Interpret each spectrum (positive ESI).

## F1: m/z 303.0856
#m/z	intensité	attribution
137.060	999	C8H9O2+
151.039	403	C8H7O3+
263.905	364
123.044	208	C7H7O2+
138.065	105
111.118	104
226.897	99
84.082	99
281.919	98
139.041	79
Annotation: Ion C16H15O6+, likely [M+H]+ of C16H14O6; structure open. Estimated probability 0.92. Eluted at 0.7 min.

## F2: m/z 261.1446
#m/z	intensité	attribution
86.096	999	C5H12N+
132.102	639	C6H14NO2+
84.044	310	C4H6NO+
130.050	196	C5H8NO3+
198.112	182	C10H16NO3+ (loss of CH5NO2)
244.117	136	C11H18NO5+ (loss of NH3)
137.062	90
69.070	53
170.120	52
84.082	51
Annotation: [M+H]+ of C11H20N2O5. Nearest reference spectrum gamma-Glutamylleucine, CC(C)CC(NC(=O)CCC(N)C(=O)O)C(=O)O; the fit is partial, so an isomer is as likely. Eluted at 0.8 min.

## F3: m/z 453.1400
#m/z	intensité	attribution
139.039	999	C7H7O3+
123.044	511	C7H7O2+
291.090	241
165.057	214
223.074	190	C15H11O2+
85.029	162	C4H5O2+
147.045	162	C9H7O2+
127.040	92	C6H7O3+
84.081	89
140.044	79
Annotation: Ion C21H25O11+, likely [M+H]+ of C21H24O11; structure open. Estimated probability 0.96. Eluted at 0.8 min.
Possible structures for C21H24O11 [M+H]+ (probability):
  50% Catechin 7-O-glucopyranoside, OCC1OC(Oc2cc(O)c3c(c2)OC(c2ccc(O)c(O)c2)C(O)C3)C(O)C(O)C1O
  17% Catechin-5-O-glucoside, OCC1OC(Oc2cc(O)cc3c2CC(O)C(c2ccc(O)c(O)c2)O3)C(O)C(O)C1O
  7% Catechin 4'-O-glucopyranoside, OCC1OC(Oc2ccc(C3Oc4cc(O)cc(O)c4CC3O)cc2O)C(O)C(O)C1O
  5% Catechin 3'-glucoside, OCC1OC(Oc2cc(C3Oc4cc(O)cc(O)c4CC3O)ccc2O)C(O)C(O)C1O
  21% other

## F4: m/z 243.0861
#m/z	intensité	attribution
155.070	999	C8H11O3+ (loss of C3H4O3)
181.049	709	C9H9O4+ (loss of C2H6O2)
140.047	631
217.074	470
199.064	325
207.065	290	C11H11O4+ (loss of 2 H2O)
193.049	265	C10H9O4+ (loss of CH6O2)
165.054	244	C9H9O3+ (loss of C2H6O3)
225.075	192	C11H13O5+ (loss of H2O)
137.060	186	C8H9O2+
Annotation: Ion C11H15O6+, likely [M+H]+ of C11H14O6; structure open. Likely class: Organooxygen compounds. Estimated probability 0.96. Eluted at 0.9 min.
Possible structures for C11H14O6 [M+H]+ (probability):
  48% 2,3-dihydroxy-1-(4-hydroxy-3,5-dimethoxyphenyl)propan-1-one, COc1cc(C(=O)C(O)CO)cc(OC)c1O
  4% methyl 2-hydroxy-2-(4-hydroxy-3,5-dimethoxyphenyl)acetate, COC(=O)C(O)c1cc(OC)c(O)c(OC)c1
  48% other

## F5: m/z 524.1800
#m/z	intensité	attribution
303.085	999	C16H15O6+
304.089	251
151.041	231
123.045	67	C7H7O2+
163.042	32
372.383	31
369.028	30
442.321	28
65.064	28
99.987	26
Annotation: Composition C24H30NO12+; not identified further. Estimated probability 0.96. Eluted at 0.9 min.

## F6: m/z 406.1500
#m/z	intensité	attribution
303.085	999	C16H15O6+
151.039	541	C8H7O3+
104.070	400	C4H10NO2+
123.046	190
304.094	179
89.060	119	C4H9O2+
139.040	100	C7H7O3+
87.045	75	C4H7O2+
165.058	68
152.043	65
Annotation: Ion C20H24NO8+, likely [M+H]+ of C20H23NO8; structure open. Estimated probability 0.94. Eluted at 0.9 min.
Possible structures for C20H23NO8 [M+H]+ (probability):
  20% O=C(O)CCCNCc1c(O)cc(O)c2c1OC(c1ccc(O)c(O)c1)C(O)C2 (in silico)
  80% other

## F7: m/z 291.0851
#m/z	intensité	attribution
139.039	999	C7H7O3+
123.044	513	C7H7O2+
147.044	172	C9H7O2+
165.054	165	C9H9O3+
140.042	95
207.065	85	C11H11O4+ (loss of C4H4O2)
291.085	52	C15H15O6+ (precursor)
161.059	48	C10H9O2+
124.047	46
179.070	31	C10H11O3+
Annotation: Putatively epicatechin (C15H14O6, [M+H]+): Oc1cc(O)c2c(c1)OC(c1ccc(O)c(O)c1)C(O)C2 Alternative with the same formula: 3`,4,4`,5,7-Pentahydroxyflavan (Oc1cc(O)c2c(c1)OC(c1ccc(O)c(O)c1)CC2O). Eluted at 1.0 min.

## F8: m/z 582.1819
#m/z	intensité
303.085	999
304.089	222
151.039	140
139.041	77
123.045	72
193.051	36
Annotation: Not annotated. Eluted at 1.1 min.

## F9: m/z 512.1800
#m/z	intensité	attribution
167.070	999	C9H11O3+
177.054	767	C10H9O3+
227.091	560	C11H15O5+
209.081	544	C11H13O4+
268.081	404	C12H14NO6+
124.041	349
90.977	230
149.060	171	C9H9O2+
139.040	110	C7H7O3+
106.030	97	C6H4NO+
Annotation: Ion C23H30NO12+, likely [M+H]+ of C23H29NO12; structure open. Estimated probability 0.96. Eluted at 1.1 min.

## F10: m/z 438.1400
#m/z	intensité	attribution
289.070	999	C15H13O6+
123.044	622	C7H7O2+
139.039	432	C7H7O3+
163.039	170	C9H7O3+
151.041	140
290.078	135
167.072	105
187.041	83
159.045	46	C10H7O2+
243.068	44
Annotation: Ion C20H24NO10+, likely [M+NH4]+ of C20H20O10; structure open. Likely class: Flavonoids. Estimated probability 0.98. Eluted at 1.2 min.

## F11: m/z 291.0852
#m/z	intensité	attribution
139.039	999	C7H7O3+
123.044	503	C7H7O2+
147.044	167	C9H7O2+
165.054	160	C9H9O3+
140.042	93
207.065	86	C11H11O4+ (loss of C4H4O2)
124.047	47
291.085	45	C15H15O6+ (precursor)
161.059	43	C10H9O2+
151.039	32	C8H7O3+
Annotation: [M+H]+ of epicatechin (C15H14O6); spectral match. c1(O)ccc(C2Oc3cc(O)cc(O)c3CC2O)cc1O Could also be 3`,4,4`,5,7-Pentahydroxyflavan (Oc1cc(O)c2c(c1)OC(c1ccc(O)c(O)c1)CC2O). Eluted at 1.4 min.

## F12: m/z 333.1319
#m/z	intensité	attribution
167.070	999	C9H11O3+
137.060	941	C8H9O2+
168.076	114
138.065	56
84.082	56
288.102	51
123.045	26
139.041	25
145.087	23
130.087	23
Annotation: Composition C18H21O6+; not identified further. Estimated probability 1.00. Eluted at 1.5 min.

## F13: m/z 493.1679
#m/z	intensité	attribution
205.047	999	C9H10NaO4+
493.168	885	C22H30NaO11+ (precursor)
266.076	150
206.050	124
208.100	50
267.086	43
185.083	23
148.062	20
Annotation: Ion C22H30NaO11+, likely [M+Na]+ of C22H30O11; structure open. Estimated probability 0.94. Eluted at 1.6 min.
Possible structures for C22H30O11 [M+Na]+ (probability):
  18% COc1cc(C(O)C(CO)Oc2c(OC)cc(C(O)C(O)CO)cc2OC)cc(OC)c1O (in silico)
  82% other

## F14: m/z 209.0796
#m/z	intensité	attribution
194.057	999
209.079	894	C11H13O4+ (precursor)
178.062	696
166.062	230
179.034	230	C9H7O4+ (loss of C2H6)
181.086	190	C10H13O3+ (loss of CO)
195.061	140
179.066	87
151.075	79	C9H11O2+ (loss of C2H2O2)
121.065	50	C8H9O+ (loss of C3H4O3)
Annotation: Composition C11H13O4+; not identified further. Estimated probability 0.99. Eluted at 1.7 min.

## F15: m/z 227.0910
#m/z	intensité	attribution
181.049	999	C9H9O4+ (loss of C2H6O)
155.070	889	C8H11O3+ (loss of C3H4O2)
140.047	462
73.029	453	C3H5O2+
209.081	284	C11H13O4+ (loss of H2O)
227.091	201	C11H15O5+ (precursor)
167.070	136	C9H11O3+ (loss of C2H4O2)
99.044	131	C5H7O2+
95.049	126	C6H7O+
182.053	123
Annotation: Composition C11H15O5+; not identified further. Estimated probability 1.00. Eluted at 1.8 min.

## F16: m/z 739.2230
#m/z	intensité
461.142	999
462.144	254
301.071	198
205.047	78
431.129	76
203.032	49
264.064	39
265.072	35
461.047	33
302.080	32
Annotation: No annotation. Eluted at 1.9 min.

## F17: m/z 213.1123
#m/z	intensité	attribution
167.070	999	C9H11O3+ (loss of C2H6O)
107.049	357	C7H7O+
163.075	327	C10H11O2+ (loss of CH6O2)
195.102	217	C11H15O3+ (loss of H2O)
135.080	142	C9H11O+ (loss of C2H6O3)
168.073	112
213.113	66	C11H17O4+ (precursor)
181.049	64
154.063	57
177.091	48	C11H13O2+ (loss of 2 H2O)
Annotation: Composition C11H17O4+; not identified further. Possibly formed in the source. Estimated probability 1.00. Eluted at 1.9 min.

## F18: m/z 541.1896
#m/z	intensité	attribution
541.189	999	C23H34NaO13+ (precursor)
234.086	180
329.084	131	C12H18NaO9+
479.189	102	C22H32NaO10+ (loss of CH2O3)
235.093	81	C11H16NaO4+
185.042	65	C6H10NaO5+
397.147	59
481.167	56	C21H30NaO11+ (loss of C2H4O2)
267.083	32	C11H16NaO6+
480.193	27
Annotation: Ion C23H34NaO13+, likely [M+Na]+ of C23H34O13; structure open. Estimated probability 0.98. Eluted at 2.1 min.
Possible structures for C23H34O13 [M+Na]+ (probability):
  21% COc1cc(CCCO)cc(OC)c1OC1OC(COC(=O)CC(C)(O)CC(=O)O)C(O)C(O)C1O (in silico)
  79% other

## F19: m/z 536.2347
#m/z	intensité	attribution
127.039	999	C6H7O3+
213.112	977	C11H17O4+
103.039	748	C4H7O3+
85.028	625	C4H5O2+
145.049	585	C6H9O4+
167.070	434	C9H11O3+
163.060	382	C6H11O5+
195.102	253	C11H15O3+
163.075	250	C10H11O2+
97.028	205	C5H5O2+
Annotation: Ion C23H38NO13+, likely [M+NH4]+ of C23H34O13; structure open. Estimated probability 0.93. Eluted at 2.1 min.

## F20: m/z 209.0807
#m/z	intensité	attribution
149.060	999	C9H9O2+ (loss of C2H4O2)
121.065	698	C8H9O+ (loss of C3H4O3)
179.070	685	C10H11O3+ (loss of CH2O)
123.080	526	C8H11O+ (loss of C3H2O3)
177.055	455	C10H9O3+ (loss of CH4O)
106.041	369
57.034	335	C3H5O+
151.112	324
99.044	308	C5H7O2+
153.091	277	C9H13O2+ (loss of C2O2)
Annotation: Composition C11H13O4+; not identified further. Estimated probability 1.00. Eluted at 2.3 min.

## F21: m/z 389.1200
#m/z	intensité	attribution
192.039	999
389.120	720	C18H22NaO8+ (precursor)
149.023	196	C8H5O3+
193.043	113
229.086	71	C14H13O3+
177.016	45	C7H6NaO4+
71.086	28
211.095	27
151.039	24
149.096	24
Annotation: Ion C18H22NaO8+, likely [M+Na]+ of C18H22O8; structure open. Estimated probability 0.95. Eluted at 2.3 min.

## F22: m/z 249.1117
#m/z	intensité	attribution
249.112	999	C14H17O4+ (precursor)
159.080	246	C11H11O+ (loss of C3H6O3)
187.075	195	C12H11O2+ (loss of C2H6O2)
131.086	123	C10H11+
189.091	102	C12H13O2+ (loss of C2H4O2)
204.078	99
231.101	73	C14H15O3+ (loss of H2O)
129.070	70	C10H9+
161.096	68	C11H13O+ (loss of C3H4O3)
171.080	55	C12H11O+ (loss of C2H6O3)
Annotation: Composition C14H17O4+; not identified further. Estimated probability 1.00. Eluted at 2.4 min.

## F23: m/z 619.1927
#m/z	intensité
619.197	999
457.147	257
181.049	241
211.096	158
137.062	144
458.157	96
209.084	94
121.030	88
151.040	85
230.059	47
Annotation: Unknown. Eluted at 2.4 min.

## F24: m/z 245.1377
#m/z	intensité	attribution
125.096	999	C8H13O+
189.112	859	C9H17O4+ (loss of C3H4O)
97.101	779	C7H13+
245.138	629	C12H21O5+ (precursor)
211.133	519
193.122	317
83.086	268	C6H11+
227.127	240	C12H19O4+ (loss of H2O)
107.085	223	C8H11+
55.055	215	C4H7+
Annotation: Composition C12H21O5+; not identified further. Estimated probability 1.00. Eluted at 2.4 min.

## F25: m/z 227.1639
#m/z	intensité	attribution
109.101	999	C8H13+
125.096	428	C8H13O+
151.112	412	C10H15O+ (loss of C3H8O2)
127.112	402	C8H15O+
123.080	359	C8H11O+
209.153	349	C13H21O2+ (loss of H2O)
71.049	205	C4H7O+
99.044	169	C5H7O2+
133.101	165	C10H13+ (loss of C3H10O3)
191.143	158	C13H19O+ (loss of 2 H2O)
Annotation: Composition C13H23O3+; not identified further. Estimated probability 1.00. Eluted at 2.5 min.

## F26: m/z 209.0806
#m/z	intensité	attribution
177.055	999	C10H9O3+ (loss of CH4O)
55.018	856	C3H3O+
57.034	766
209.081	711	C11H13O4+ (precursor)
149.060	526	C9H9O2+ (loss of C2H4O2)
191.070	521	C11H11O3+ (loss of H2O)
145.028	385	C9H5O2+ (loss of C2H8O2)
121.065	345	C8H9O+ (loss of C3H4O3)
103.054	213	C8H7+
131.049	192	C9H7O+ (loss of C2H6O3)
Annotation: Formula C11H12O4, ion [M+H]+. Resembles Sinapaldehyde (COc1cc(C=CC=O)cc(OC)c1O) but not peak for peak; possibly an isomer. Eluted at 2.6 min.

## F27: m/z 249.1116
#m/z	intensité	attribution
249.111	999	C14H17O4+ (precursor)
159.080	252	C11H11O+ (loss of C3H6O3)
187.075	202	C12H11O2+ (loss of C2H6O2)
226.954	149
131.085	128	C10H11+
204.078	101
208.944	99
189.091	99	C12H13O2+ (loss of C2H4O2)
203.938	98
231.101	78	C14H15O3+ (loss of H2O)
Annotation: Composition C14H17O4+; not identified further. Estimated probability 1.00. Eluted at 2.7 min.

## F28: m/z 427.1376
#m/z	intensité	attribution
427.137	999	C21H24NaO8+ (precursor)
232.070	315
230.055	260
231.059	52
233.075	45
99.045	23	C5H7O2+
109.066	23	C7H9O+
125.097	22	C8H13O+
234.089	20
95.050	19	C6H7O+
Annotation: Ion C21H24NaO8+, likely [M+Na]+ of C21H24O8; structure open. Estimated probability 0.93. Eluted at 2.9 min.
Possible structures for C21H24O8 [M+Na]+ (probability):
  7% COC(=O)C=Cc1ccc(OC(CO)C(O)c2ccc(O)c(OC)c2)c(OC)c1
  5% armaosigenin, COc1cc(C(O)C(CO)Oc2c(OC)cc(C=CC=O)cc2OC)ccc1O
  88% other

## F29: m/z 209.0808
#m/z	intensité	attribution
177.055	999	C10H9O3+ (loss of CH4O)
149.060	963	C9H9O2+ (loss of C2H4O2)
55.018	747	C3H3O+
209.081	665	C11H13O4+ (precursor)
121.065	589	C8H9O+ (loss of C3H4O3)
191.070	496	C11H11O3+ (loss of H2O)
145.028	310	C9H5O2+ (loss of C2H8O2)
106.041	247
93.070	221	C7H9+
84.960	220
Annotation: Tentative: Sinapaldehyde (C11H12O4, [M+H]+), COc1cc(C=CC=O)cc(OC)c1O, or a close isomer. Eluted at 2.9 min.

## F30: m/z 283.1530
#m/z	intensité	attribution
265.142	999	C15H21O4+ (loss of H2O)
99.044	903	C5H7O2+
223.133	788	C13H19O3+ (loss of C2H4O2)
183.102	766	C10H15O3+
247.132	606	C15H19O3+ (loss of 2 H2O)
205.122	524	C13H17O2+ (loss of C2H6O3)
101.060	367	C5H9O2+
137.096	334	C9H13O+
165.091	332	C10H13O2+
283.152	301	C15H23O5+ (precursor)
Annotation: Composition C15H23O5+; not identified further. Estimated probability 1.00. Eluted at 3.0 min.

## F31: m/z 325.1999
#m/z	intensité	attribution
325.203	999	C18H29O5+ (precursor)
99.044	604	C5H7O2+
209.119	458	C12H17O3+
125.096	420	C8H13O+
123.080	373	C8H11O+
109.065	339	C7H9O+
95.086	318	C7H11+
81.070	309	C6H9+
97.065	299	C6H9O+
135.082	271
Annotation: Tentative composition C18H29O5+. Estimated probability 0.56. Eluted at 3.1 min.

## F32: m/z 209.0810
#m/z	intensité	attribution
149.060	999	C9H9O2+ (loss of C2H4O2)
121.065	703	C8H9O+ (loss of C3H4O3)
177.055	559	C10H9O3+ (loss of CH4O)
106.041	551
84.960	489
153.091	323	C9H13O2+ (loss of C2O2)
55.018	280	C3H3O+
209.081	272	C11H13O4+ (precursor)
93.070	260	C7H9+
93.033	240	C6H5O+
Annotation: Composition C11H13O4+; not identified further. Estimated probability 1.00. Eluted at 3.1 min.

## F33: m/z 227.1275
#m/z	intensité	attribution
227.127	999	C12H19O4+ (precursor)
163.111	978	C11H15O+ (loss of CH2O2 + H2O)
135.117	605	C10H15+ (loss of C2H4O4)
145.101	321	C11H13+ (loss of CH6O4)
95.085	320	C7H11+
163.940	238
93.070	217	C7H9+
107.085	202	C8H11+
181.122	195	C11H17O2+ (loss of CH2O2)
81.070	150	C6H9+
Annotation: Composition C12H19O4+; not identified further. Estimated probability 1.00. Eluted at 3.2 min.

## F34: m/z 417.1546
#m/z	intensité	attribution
167.070	999	C9H11O3+
99.044	629	C5H7O2+
181.050	599	C9H9O4+
191.070	404	C11H11O3+
213.112	217	C11H17O4+
123.082	210
71.049	186	C4H7O+
173.060	185	C11H9O2+
95.086	122	C7H11+
111.082	116	C7H11O+
Annotation: Composition C22H25O8+; not identified further. Estimated probability 0.96. Eluted at 3.4 min.

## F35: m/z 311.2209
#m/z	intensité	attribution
193.159	999	C13H21O+
107.085	895	C8H11+
125.096	824	C8H13O+
127.112	820	C8H15O+
211.169	798	C13H23O2+
175.148	588	C13H19+
155.107	582	C9H15O2+
105.070	578	C8H9+
71.049	572	C4H7O+
123.080	515	C8H11O+
Annotation: Composition C18H31O4+; not identified further. Estimated probability 1.00. Eluted at 3.4 min.

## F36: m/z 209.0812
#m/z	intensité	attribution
149.060	999	C9H9O2+ (loss of C2H4O2)
121.065	647	C8H9O+ (loss of C3H4O3)
106.041	498
177.055	396	C10H9O3+ (loss of CH4O)
84.960	371
93.033	245	C6H5O+
153.091	228	C9H13O2+ (loss of C2O2)
125.060	201	C7H9O2+ (loss of C4H4O2)
181.086	180	C10H13O3+ (loss of CO)
91.054	176	C7H7+
Annotation: Composition C11H13O4+; not identified further. Estimated probability 1.00. Eluted at 3.5 min.

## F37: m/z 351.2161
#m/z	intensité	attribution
351.220	999	C20H31O5+ (precursor)
99.044	547	C5H7O2+
209.117	396	C12H17O3+
125.096	354	C8H13O+
183.102	318	C10H15O3+
333.211	254
109.066	235	C7H9O+
93.070	231	C7H9+
107.086	207	C8H11+
101.060	206	C5H9O2+
Annotation: Composition C20H31O5+; not identified further. Estimated probability 1.00. Eluted at 3.6 min.

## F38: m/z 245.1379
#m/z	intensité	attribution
125.096	999	C8H13O+
189.112	870	C9H17O4+ (loss of C3H4O)
97.101	759	C7H13+
245.138	671	C12H21O5+ (precursor)
83.086	239	C6H11+
107.085	227	C8H11+
176.972	198
171.101	181	C9H15O3+ (loss of C3H6O2)
55.055	163	C4H7+
57.034	146	C3H5O+
Annotation: Composition C12H21O5+; not identified further. Estimated probability 0.99. Eluted at 3.9 min.

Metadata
Sample origin: Homo sapiens
Instrument: Q Exactive
Preparation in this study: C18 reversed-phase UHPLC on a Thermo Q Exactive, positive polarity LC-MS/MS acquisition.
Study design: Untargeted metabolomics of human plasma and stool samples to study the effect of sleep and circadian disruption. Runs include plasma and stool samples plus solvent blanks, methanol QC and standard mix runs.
Material: feces
Method: C18 RP-UHPLC, positive mode, Q Exactive
Title: ONR HumanStudy
Keywords: Sleep
